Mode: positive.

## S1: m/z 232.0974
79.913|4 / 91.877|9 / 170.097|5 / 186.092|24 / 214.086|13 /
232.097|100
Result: Composition C13H14NO3+; not identified further. Estimated probability 0.99. It comes off at 1690 s.
Annotated peaks: 170.097 = C12H12N+; 186.092 = C12H12NO+; 214.086 = C13H12NO2+; 232.097 = C13H14NO3+ precursor

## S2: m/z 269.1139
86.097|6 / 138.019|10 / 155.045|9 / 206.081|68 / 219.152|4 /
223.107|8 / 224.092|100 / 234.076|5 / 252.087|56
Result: C12H17N2O5+; most likely C12H16N2O5 as [M+H]+. No structure assigned. Estimated probability 0.95. It comes off at 1689 s.
Annotated peaks: 86.097 = C5H12N+; 138.019 = C6H4NO3+; 155.045 = C6H7N2O3+; 206.081 = C11H12NO3+; 224.092 = C11H14NO4+; 234.076 = C12H12NO4+; 252.087 = C12H14NO5+

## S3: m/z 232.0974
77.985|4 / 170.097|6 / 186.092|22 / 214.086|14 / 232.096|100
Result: C13H14NO3+; most likely C13H13NO3 as [M+H]+. No structure assigned. Estimated probability 0.91. It comes off at 1693 s.
Structure candidates for C13H13NO3 [M+H]+, most likely first: 5-(2,5-dimethylpyrrol-1-yl)-2-hydroxybenzoic acid, Cc1ccc(C)n1-c1ccc(O)c(C(=O)O)c1, p=0.37; 2-hydroxy-2-(1-prop-2-enylindol-3-yl)acetic acid, C=CCn1cc(C(O)C(=O)O)c2ccccc21, p=0.09; not listed, p=0.54
Annotated peaks: 170.097 = C12H12N+; 186.092 = C12H12NO+; 214.086 = C13H12NO2+; 232.096 = C13H14NO3+ precursor

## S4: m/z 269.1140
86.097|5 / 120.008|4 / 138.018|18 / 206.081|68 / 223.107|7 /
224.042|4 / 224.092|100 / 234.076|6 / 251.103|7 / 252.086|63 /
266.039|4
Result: C12H17N2O5+; most likely C12H16N2O5 as [M+H]+. No structure assigned. Estimated probability 0.95. It comes off at 1692 s.
Annotated peaks: 86.097 = C5H12N+; 138.018 = C6H4NO3+; 206.081 = C11H12NO3+; 223.107 = C11H15N2O3+; 224.092 = C11H14NO4+; 234.076 = C12H12NO4+; 251.103 = C12H15N2O4+; 252.086 = C12H14NO5+

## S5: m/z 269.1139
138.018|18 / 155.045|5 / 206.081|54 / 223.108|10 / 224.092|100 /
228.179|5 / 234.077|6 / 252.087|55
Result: C12H17N2O5+; most likely C12H16N2O5 as [M+H]+. No structure assigned. Estimated probability 0.95. It comes off at 1691 s.
Annotated peaks: 138.018 = C6H4NO3+; 155.045 = C6H7N2O3+; 206.081 = C11H12NO3+; 223.108 = C11H15N2O3+; 224.092 = C11H14NO4+; 234.077 = C12H12NO4+; 252.087 = C12H14NO5+

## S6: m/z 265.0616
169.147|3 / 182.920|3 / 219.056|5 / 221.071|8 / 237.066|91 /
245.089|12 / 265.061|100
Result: C15H9N2O3+; most likely C15H8N2O3 as [M+H]+. No structure assigned. Likely class: Indolonaphthyridine alkaloids. Estimated probability 0.97. It comes off at 1691 s.
Structure candidates for C15H8N2O3 [M+H]+, most likely first: O=C(O)c1cc2c3ccccc3n3c(=O)ccc(n1)c23, p=0.43; O=C1C(O)=Cc2ccnc3c2c1nc1ccc(O)cc13, p=0.14; not listed, p=0.43
Annotated peaks: 221.071 = C14H9N2O+; 237.066 = C14H9N2O2+; 265.061 = C15H9N2O3+ precursor

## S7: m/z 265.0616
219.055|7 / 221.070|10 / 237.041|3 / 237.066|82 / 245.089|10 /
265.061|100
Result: C15H9N2O3+; most likely C15H8N2O3 as [M+H]+. No structure assigned. Estimated probability 0.98. It comes off at 1692 s.
Structure candidates for C15H8N2O3 [M+H]+, most likely first: O=C(O)c1cc2c3ccccc3n3c(=O)ccc(n1)c23, p=0.43; O=C1C(O)=Cc2ccnc3c2c1nc1ccc(O)cc13, p=0.14; not listed, p=0.43
Annotated peaks: 237.066 = C14H9N2O2+; 265.061 = C15H9N2O3+ precursor

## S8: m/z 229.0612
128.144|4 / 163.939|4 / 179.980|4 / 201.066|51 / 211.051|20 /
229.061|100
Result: C12H9N2O3+; most likely C12H8N2O3 as [M+H]+. No structure assigned. Estimated probability 0.82. It comes off at 1689 s.
Structure candidates for C12H8N2O3 [M+H]+, most likely first: 1-hydroxy-9H-pyrido[3,4-b]indole-3-carboxylic acid, O=C(O)c1cc2c([nH]c3ccccc32)c(O)n1, p=0.19; phenazine-1,2,6-triol, Oc1ccc2nc3c(O)cccc3nc2c1O, p=0.13; 4-oxo-1,5-dihydropyrido[3,2-b]indole-2-carboxylic acid, O=C(O)c1cc(=O)c2[nH]c3ccccc3c2[nH]1, p=0.05; 6-hydroxy-9H-pyrido[3,4-b]indole-3-carboxylic acid, O=C(O)c1cc2c(cn1)[nH]c1ccc(O)cc12, p=0.04; not listed, p=0.59
Annotated peaks: 201.066 = C11H9N2O2+; 211.051 = C12H7N2O2+; 229.061 = C12H9N2O3+ precursor

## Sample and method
Organism: Streptomyces coelicolor
Mass spectrometer: Diones UltiMate 3000
Preparation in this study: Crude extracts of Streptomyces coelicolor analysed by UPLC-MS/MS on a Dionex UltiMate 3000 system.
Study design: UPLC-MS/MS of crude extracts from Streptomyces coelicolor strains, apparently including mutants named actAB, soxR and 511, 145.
Data set: Streptomyces data August 2019
